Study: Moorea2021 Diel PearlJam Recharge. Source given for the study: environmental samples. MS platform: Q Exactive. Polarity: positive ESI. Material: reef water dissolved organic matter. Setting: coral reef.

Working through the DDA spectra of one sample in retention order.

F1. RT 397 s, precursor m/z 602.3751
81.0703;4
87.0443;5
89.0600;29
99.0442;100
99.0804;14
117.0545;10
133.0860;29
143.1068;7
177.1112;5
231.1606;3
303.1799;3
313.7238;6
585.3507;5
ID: Ion C27H56NO13+, likely [M+NH4]+ of C27H52O13; structure open. Confidence 0.97.
Annotated peaks: 81.0703 C6H9+ | 87.0443 C4H7O2+ | 89.0600 C4H9O2+ | 99.0442 C5H7O2+ | 99.0804 C6H11O+ | 117.0545 C5H9O3+ | 133.0860 C6H13O3+ | 143.1068 C8H15O2+ | 585.3507 C27H53O13+ (loss of NH3)

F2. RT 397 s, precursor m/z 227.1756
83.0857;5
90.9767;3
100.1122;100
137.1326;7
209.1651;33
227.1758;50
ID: Composition C12H23N2O2+; not identified further. Confidence 1.00.
Annotated peaks: 83.0857 C6H11+ | 100.1122 C6H14N+ | 137.1326 C10H17+ (loss of C2H6N2O2) | 209.1651 C12H21N2O+ (loss of H2O) | 227.1758 precursor

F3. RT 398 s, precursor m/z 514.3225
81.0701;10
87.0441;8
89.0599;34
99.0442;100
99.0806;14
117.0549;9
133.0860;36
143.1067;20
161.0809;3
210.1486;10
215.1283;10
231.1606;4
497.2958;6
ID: Ion C23H48NO11+, likely [M+NH4]+ of C23H44O11; structure open. Confidence 0.94.
Annotated peaks: 81.0701 C6H9+ | 87.0441 C4H7O2+ | 89.0599 C4H9O2+ | 99.0442 C5H7O2+ | 99.0806 C6H11O+ | 117.0549 C5H9O3+ | 133.0860 C6H13O3+ | 143.1067 C8H15O2+ | 210.1486 C12H20NO2+ | 215.1283 C11H19O4+ | 497.2958 C23H45O11+ (loss of NH3)

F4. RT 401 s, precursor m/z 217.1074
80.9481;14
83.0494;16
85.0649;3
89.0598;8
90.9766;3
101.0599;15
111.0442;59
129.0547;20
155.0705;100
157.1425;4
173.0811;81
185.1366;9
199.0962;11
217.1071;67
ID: Composition C10H17O5+; not identified further. Confidence 0.99.
Annotated peaks: 83.0494 C5H7O+ | 89.0598 C4H9O2+ | 101.0599 C5H9O2+ | 111.0442 C6H7O2+ | 129.0547 C6H9O3+ (loss of C4H8O2) | 155.0705 C8H11O3+ (loss of C2H6O2) | 173.0811 C8H13O4+ (loss of C2H4O) | 199.0962 C10H15O4+ (loss of H2O) | 217.1071 precursor

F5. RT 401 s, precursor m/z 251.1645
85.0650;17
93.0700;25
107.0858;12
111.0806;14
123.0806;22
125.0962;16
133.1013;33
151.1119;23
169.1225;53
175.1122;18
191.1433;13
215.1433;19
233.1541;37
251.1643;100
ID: Composition C15H23O3+; not identified further. Confidence 1.00.
Annotated peaks: 85.0650 C5H9O+ | 93.0700 C7H9+ | 107.0858 C8H11+ | 111.0806 C7H11O+ | 123.0806 C8H11O+ | 125.0962 C8H13O+ | 133.1013 C10H13+ | 151.1119 C10H15O+ | 169.1225 C10H17O2+ (loss of C5H6O) | 175.1122 C12H15O+ (loss of C3H8O2) | 191.1433 C13H19O+ (loss of C2H4O2) | 215.1433 C15H19O+ (loss of 2 H2O) | 233.1541 C15H21O2+ (loss of H2O) | 251.1643 precursor

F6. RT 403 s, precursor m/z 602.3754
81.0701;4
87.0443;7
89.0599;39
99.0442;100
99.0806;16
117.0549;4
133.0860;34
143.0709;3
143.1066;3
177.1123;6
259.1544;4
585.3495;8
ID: Ion C27H56NO13+, likely [M+NH4]+ of C27H52O13; structure open. Confidence 0.99.
Annotated peaks: 81.0701 C6H9+ | 87.0443 C4H7O2+ | 89.0599 C4H9O2+ | 99.0442 C5H7O2+ | 99.0806 C6H11O+ | 133.0860 C6H13O3+ | 177.1123 C8H17O4+ | 585.3495 C27H53O13+ (loss of NH3)

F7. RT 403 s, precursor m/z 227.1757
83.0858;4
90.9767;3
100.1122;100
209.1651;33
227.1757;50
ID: Composition C12H23N2O2+; not identified further. Confidence 1.00.
Annotated peaks: 100.1122 C6H14N+ | 209.1651 C12H21N2O+ (loss of H2O) | 227.1757 precursor

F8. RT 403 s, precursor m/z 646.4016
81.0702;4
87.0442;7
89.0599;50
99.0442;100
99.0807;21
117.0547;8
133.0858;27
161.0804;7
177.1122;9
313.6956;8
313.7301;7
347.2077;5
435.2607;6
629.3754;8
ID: Ion C29H60NO14+, likely [M+NH4]+ of C29H56O14; structure open. Confidence 0.97.
Candidates for C29H56O14 [M+NH4]+, with the chance of each: C#CCOCCOCCOCCOCCOCCOCCOCCOCCOCCOCCOCCOCCOCCO: 21% | something else: 79%
Annotated peaks: 81.0702 C6H9+ | 87.0442 C4H7O2+ | 89.0599 C4H9O2+ | 99.0442 C5H7O2+ | 99.0807 C6H11O+ | 117.0547 C5H9O3+ | 133.0858 C6H13O3+ | 161.0804 C7H13O4+ | 177.1122 C8H17O4+ | 347.2077 C17H31O7+ | 629.3754 C29H57O14+ (loss of NH3)

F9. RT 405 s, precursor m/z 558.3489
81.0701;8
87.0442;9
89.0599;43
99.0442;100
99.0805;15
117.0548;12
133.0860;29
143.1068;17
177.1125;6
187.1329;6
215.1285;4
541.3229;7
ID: Ion C25H52NO12+, likely [M+NH4]+ of C25H48O12; structure open. Confidence 0.98.
Annotated peaks: 81.0701 C6H9+ | 87.0442 C4H7O2+ | 89.0599 C4H9O2+ | 99.0442 C5H7O2+ | 99.0805 C6H11O+ | 117.0548 C5H9O3+ | 133.0860 C6H13O3+ | 143.1068 C8H15O2+ | 177.1125 C8H17O4+ | 187.1329 C10H19O3+ | 541.3229 C25H49O12+ (loss of NH3)

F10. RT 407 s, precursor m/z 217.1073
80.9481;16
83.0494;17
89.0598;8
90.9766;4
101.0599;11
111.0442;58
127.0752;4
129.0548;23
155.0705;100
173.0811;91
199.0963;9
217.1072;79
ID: Composition C10H17O5+; not identified further. Possibly formed in the source. Confidence 0.99.
Annotated peaks: 83.0494 C5H7O+ | 89.0598 C4H9O2+ | 101.0599 C5H9O2+ | 111.0442 C6H7O2+ | 127.0752 C7H11O2+ (loss of C3H6O3) | 129.0548 C6H9O3+ (loss of C4H8O2) | 155.0705 C8H11O3+ (loss of C2H6O2) | 173.0811 C8H13O4+ (loss of C2H4O) | 199.0963 C10H15O4+ (loss of H2O) | 217.1072 precursor

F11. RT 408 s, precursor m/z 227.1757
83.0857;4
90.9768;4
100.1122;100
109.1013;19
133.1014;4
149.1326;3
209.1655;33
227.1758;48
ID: Composition C12H23N2O2+; not identified further. Confidence 0.97.
Annotated peaks: 100.1122 C6H14N+ | 109.1013 C8H13+ | 209.1655 C12H21N2O+ (loss of H2O) | 227.1758 precursor

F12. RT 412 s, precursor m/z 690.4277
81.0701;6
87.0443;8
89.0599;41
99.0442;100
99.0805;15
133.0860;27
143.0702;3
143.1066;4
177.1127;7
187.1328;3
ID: Ion C31H64NO15+, likely [M+NH4]+ of C31H60O15; structure open. Class: Organooxygen compounds. Confidence 0.99.
Candidates for C31H60O15 [M+NH4]+, with the chance of each: C#CCOCCOCCOCCOCCOCCOCCOCCOCCOCCOCCOCCOCCOCCOCCO: 19% | C=CC(=O)OCCOCCOCCOCCOCCOCCOCCOCCOCCOCCOCCOCCOCCOCC: 6% | something else: 75%
Annotated peaks: 81.0701 C6H9+ | 87.0443 C4H7O2+ | 89.0599 C4H9O2+ | 99.0442 C5H7O2+ | 99.0805 C6H11O+ | 133.0860 C6H13O3+ | 177.1127 C8H17O4+

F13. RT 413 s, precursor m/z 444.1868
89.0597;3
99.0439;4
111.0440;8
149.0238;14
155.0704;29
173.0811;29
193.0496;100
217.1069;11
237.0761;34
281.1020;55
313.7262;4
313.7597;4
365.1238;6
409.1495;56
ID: Ion C20H30NO10+, likely [M+NH4]+ of C20H26O10; structure open. Confidence 0.91.
Annotated peaks: 111.0440 C6H7O2+ | 149.0238 C8H5O3+ | 155.0704 C8H11O3+ | 173.0811 C8H13O4+ | 193.0496 C10H9O4+ | 217.1069 C10H17O5+ | 237.0761 C12H13O5+ | 281.1020 C14H17O6+ | 365.1238 C18H21O8+ (loss of C2H9NO2) | 409.1495 C20H25O9+ (loss of H2O + NH3)

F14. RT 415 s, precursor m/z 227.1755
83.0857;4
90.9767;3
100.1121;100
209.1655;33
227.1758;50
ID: Composition C12H23N2O2+; not identified further. Confidence 1.00.
Annotated peaks: 83.0857 C6H11+ | 100.1121 C6H14N+ | 209.1655 C12H21N2O+ (loss of H2O) | 227.1758 precursor

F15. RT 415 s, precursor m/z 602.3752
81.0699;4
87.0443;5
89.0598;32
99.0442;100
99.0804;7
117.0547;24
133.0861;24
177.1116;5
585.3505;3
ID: Ion C27H56NO13+, likely [M+NH4]+ of C27H52O13; structure open. Confidence 0.97.
Annotated peaks: 87.0443 C4H7O2+ | 89.0598 C4H9O2+ | 99.0442 C5H7O2+ | 99.0804 C6H11O+ | 117.0547 C5H9O3+ | 133.0861 C6H13O3+ | 177.1116 C8H17O4+

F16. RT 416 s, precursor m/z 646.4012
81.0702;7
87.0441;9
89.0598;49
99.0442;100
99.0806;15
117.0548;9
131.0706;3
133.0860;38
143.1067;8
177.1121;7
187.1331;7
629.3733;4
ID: Ion C29H60NO14+, likely [M+NH4]+ of C29H56O14; structure open. Class: Carboxylic acids and derivatives. Confidence 0.99.
Candidates for C29H56O14 [M+NH4]+, with the chance of each: C#CCOCCOCCOCCOCCOCCOCCOCCOCCOCCOCCOCCOCCOCCO: 21% | something else: 79%
Annotated peaks: 81.0702 C6H9+ | 87.0441 C4H7O2+ | 89.0598 C4H9O2+ | 99.0442 C5H7O2+ | 99.0806 C6H11O+ | 117.0548 C5H9O3+ | 133.0860 C6H13O3+ | 143.1067 C8H15O2+ | 177.1121 C8H17O4+ | 187.1331 C10H19O3+

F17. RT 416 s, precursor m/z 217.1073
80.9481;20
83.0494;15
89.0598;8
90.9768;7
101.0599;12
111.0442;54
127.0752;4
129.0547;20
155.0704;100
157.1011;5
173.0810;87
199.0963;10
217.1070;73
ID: Composition C10H17O5+; not identified further. Confidence 0.95.
Annotated peaks: 83.0494 C5H7O+ | 89.0598 C4H9O2+ | 101.0599 C5H9O2+ | 111.0442 C6H7O2+ | 127.0752 C7H11O2+ (loss of C3H6O3) | 129.0547 C6H9O3+ (loss of C4H8O2) | 155.0704 C8H11O3+ (loss of C2H6O2) | 173.0810 C8H13O4+ (loss of C2H4O) | 199.0963 C10H15O4+ (loss of H2O) | 217.1070 precursor

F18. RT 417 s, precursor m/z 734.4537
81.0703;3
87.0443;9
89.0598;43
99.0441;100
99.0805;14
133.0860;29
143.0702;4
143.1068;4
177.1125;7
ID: Ion C33H68NO16+, likely [M+NH4]+ of C33H64O16; structure open. Confidence 0.96.
Annotated peaks: 87.0443 C4H7O2+ | 89.0598 C4H9O2+ | 99.0441 C5H7O2+ | 99.0805 C6H11O+ | 133.0860 C6H13O3+ | 143.0702 C7H11O3+ | 177.1125 C8H17O4+

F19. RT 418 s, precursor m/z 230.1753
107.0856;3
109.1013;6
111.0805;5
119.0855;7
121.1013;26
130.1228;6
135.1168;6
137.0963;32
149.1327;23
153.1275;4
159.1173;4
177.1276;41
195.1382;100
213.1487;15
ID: Composition C12H24NO3+; not identified further. Confidence 1.00.
Annotated peaks: 109.1013 C8H13+ | 111.0805 C7H11O+ | 119.0855 C9H11+ | 121.1013 C9H13+ | 135.1168 C10H15+ (loss of C2H9NO3) | 137.0963 C9H13O+ (loss of C3H11NO2) | 149.1327 C11H17+ (loss of CH7NO3) | 177.1276 C12H17O+ (loss of 2 H2O + NH3) | 195.1382 C12H19O2+ (loss of H2O + NH3) | 213.1487 C12H21O3+ (loss of NH3)

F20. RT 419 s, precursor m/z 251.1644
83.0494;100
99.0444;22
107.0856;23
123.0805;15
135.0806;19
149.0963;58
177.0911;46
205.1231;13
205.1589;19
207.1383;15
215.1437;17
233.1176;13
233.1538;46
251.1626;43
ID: Ion C15H23O3+, likely [M+H]+ of C15H22O3; structure open. Confidence 0.85.
Annotated peaks: 83.0494 C5H7O+ | 99.0444 C5H7O2+ | 107.0856 C8H11+ | 123.0805 C8H11O+ | 135.0806 C9H11O+ | 149.0963 C10H13O+ | 177.0911 C11H13O2+ (loss of C4H10O) | 205.1231 C13H17O2+ (loss of C2H6O) | 205.1589 C14H21O+ (loss of CH2O2) | 207.1383 C13H19O2+ (loss of C2H4O) | 215.1437 C15H19O+ (loss of 2 H2O) | 233.1538 C15H21O2+ (loss of H2O) | 251.1626 precursor

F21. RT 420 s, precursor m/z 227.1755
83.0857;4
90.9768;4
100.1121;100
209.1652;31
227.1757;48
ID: Composition C12H23N2O2+; not identified further. Confidence 1.00.
Annotated peaks: 100.1121 C6H14N+ | 209.1652 C12H21N2O+ (loss of H2O) | 227.1757 precursor

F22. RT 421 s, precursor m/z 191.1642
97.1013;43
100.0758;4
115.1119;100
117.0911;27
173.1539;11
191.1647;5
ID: Ion C10H23O3+, likely [M+H]+ of C10H22O3; structure open. Confidence 0.99.
Candidates for C10H22O3 [M+H]+, with the chance of each: 1-(1-butoxypropan-2-yloxy)propan-2-ol, CCCCOCC(C)OCC(C)O: 22% | something else: 78%
Annotated peaks: 97.1013 C7H13+ (loss of C3H10O3) | 115.1119 C7H15O+ (loss of C3H8O2) | 117.0911 C6H13O2+ (loss of C4H10O) | 173.1539 C10H21O2+ (loss of H2O) | 191.1647 precursor

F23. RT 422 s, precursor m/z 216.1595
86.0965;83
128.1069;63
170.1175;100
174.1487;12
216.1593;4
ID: [M+H]+ of C11H21NO3: Ethyl 3-(N-butylacetamido)propionate, CCCCN(CCC(=O)OCC)C(C)=O. Confidence 0.96.
Candidates for C11H21NO3 [M+H]+, with the chance of each: Ethyl 3-(N-butylacetamido)propionate, CCCCN(CCC(=O)OCC)C(C)=O: 96% | something else: 4%
Annotated peaks: 86.0965 C5H12N+ | 128.1069 C7H14NO+ (loss of C4H8O2) | 170.1175 C9H16NO2+ (loss of C2H6O) | 174.1487 C9H20NO2+ (loss of C2H2O) | 216.1593 precursor

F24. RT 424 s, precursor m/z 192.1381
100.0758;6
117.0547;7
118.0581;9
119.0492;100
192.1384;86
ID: Composition C12H18NO+; not identified further. Confidence 1.00.
Annotated peaks: 100.0758 C5H10NO+ (loss of C7H8) | 119.0492 C8H7O+ (loss of C4H11N) | 192.1384 precursor

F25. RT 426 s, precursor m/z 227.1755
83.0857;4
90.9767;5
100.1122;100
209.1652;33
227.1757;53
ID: Composition C12H23N2O2+; not identified further. Confidence 1.00.
Annotated peaks: 83.0857 C6H11+ | 100.1122 C6H14N+ | 209.1652 C12H21N2O+ (loss of H2O) | 227.1757 precursor

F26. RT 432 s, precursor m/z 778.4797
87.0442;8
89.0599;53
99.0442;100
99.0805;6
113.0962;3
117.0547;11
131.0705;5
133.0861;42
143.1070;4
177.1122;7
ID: Ion C35H72NO17+, likely [M+NH4]+ of C35H68O17; structure open. Confidence 0.99.
Candidates for C35H68O17 [M+NH4]+, with the chance of each: C#CCOCCOCCOCCOCCOCCOCCOCCOCCOCCOCCOCCOCCOCCOCCOCCOCCO: 16% | something else: 84%
Annotated peaks: 87.0442 C4H7O2+ | 89.0599 C4H9O2+ | 99.0442 C5H7O2+ | 99.0805 C6H11O+ | 117.0547 C5H9O3+ | 131.0705 C6H11O3+ | 133.0861 C6H13O3+ | 177.1122 C8H17O4+

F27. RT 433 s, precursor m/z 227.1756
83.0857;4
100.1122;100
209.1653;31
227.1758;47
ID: Composition C12H23N2O2+; not identified further. Confidence 1.00.
Annotated peaks: 83.0857 C6H11+ | 100.1122 C6H14N+ | 209.1653 C12H21N2O+ (loss of H2O) | 227.1758 precursor

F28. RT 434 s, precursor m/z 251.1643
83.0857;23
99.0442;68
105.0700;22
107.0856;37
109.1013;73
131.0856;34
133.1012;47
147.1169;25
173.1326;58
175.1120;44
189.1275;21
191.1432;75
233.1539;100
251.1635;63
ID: Ion C15H23O3+, likely [M+H]+ of C15H22O3; structure open. Confidence 0.88.
Annotated peaks: 83.0857 C6H11+ | 99.0442 C5H7O2+ | 105.0700 C8H9+ | 107.0856 C8H11+ | 109.1013 C8H13+ | 131.0856 C10H11+ | 133.1012 C10H13+ | 147.1169 C11H15+ | 173.1326 C13H17+ (loss of C2H6O3) | 175.1120 C12H15O+ (loss of C3H8O2) | 189.1275 C13H17O+ (loss of C2H6O2) | 191.1432 C13H19O+ (loss of C2H4O2) | 233.1539 C15H21O2+ (loss of H2O) | 251.1635 precursor

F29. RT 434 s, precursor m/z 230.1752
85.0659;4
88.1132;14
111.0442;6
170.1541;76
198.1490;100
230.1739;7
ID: Ion C12H24NO3+, likely [M+H]+ of C12H23NO3; structure open. Class: Fatty Acyls. Confidence 1.00.
Annotated peaks: 88.1132 C5H14N+ | 111.0442 C6H7O2+ | 170.1541 C10H20NO+ (loss of C2H4O2) | 198.1490 C11H20NO2+ (loss of CH4O) | 230.1739 precursor

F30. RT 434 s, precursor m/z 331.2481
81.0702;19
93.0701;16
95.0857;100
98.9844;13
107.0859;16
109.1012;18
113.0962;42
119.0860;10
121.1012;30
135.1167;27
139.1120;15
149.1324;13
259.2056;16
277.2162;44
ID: Ion C18H35O5+, likely [M+H]+ of C18H34O5; structure open. Confidence 0.75.
Candidates for C18H34O5 [M+H]+, with the chance of each: 9-hydroxy-9-(4-hydroxy-5-pentyloxolan-2-yl)nonanoic acid, CCCCCC1OC(C(O)CCCCCCCC(=O)O)CC1O: 15% | 8-[3-hydroxy-5-(1-hydroxyhexyl)oxolan-2-yl]octanoic acid, CCCCCC(O)C1CC(O)C(CCCCCCCC(=O)O)O1: 8% | something else: 77%
Annotated peaks: 81.0702 C6H9+ | 93.0701 C7H9+ | 95.0857 C7H11+ | 107.0859 C8H11+ | 109.1012 C8H13+ | 113.0962 C7H13O+ | 119.0860 C9H11+ | 121.1012 C9H13+ | 135.1167 C10H15+ | 139.1120 C9H15O+ | 149.1324 C11H17+ | 259.2056 C18H27O+ (loss of H8O4) | 277.2162 C18H29O2+ (loss of 3 H2O)
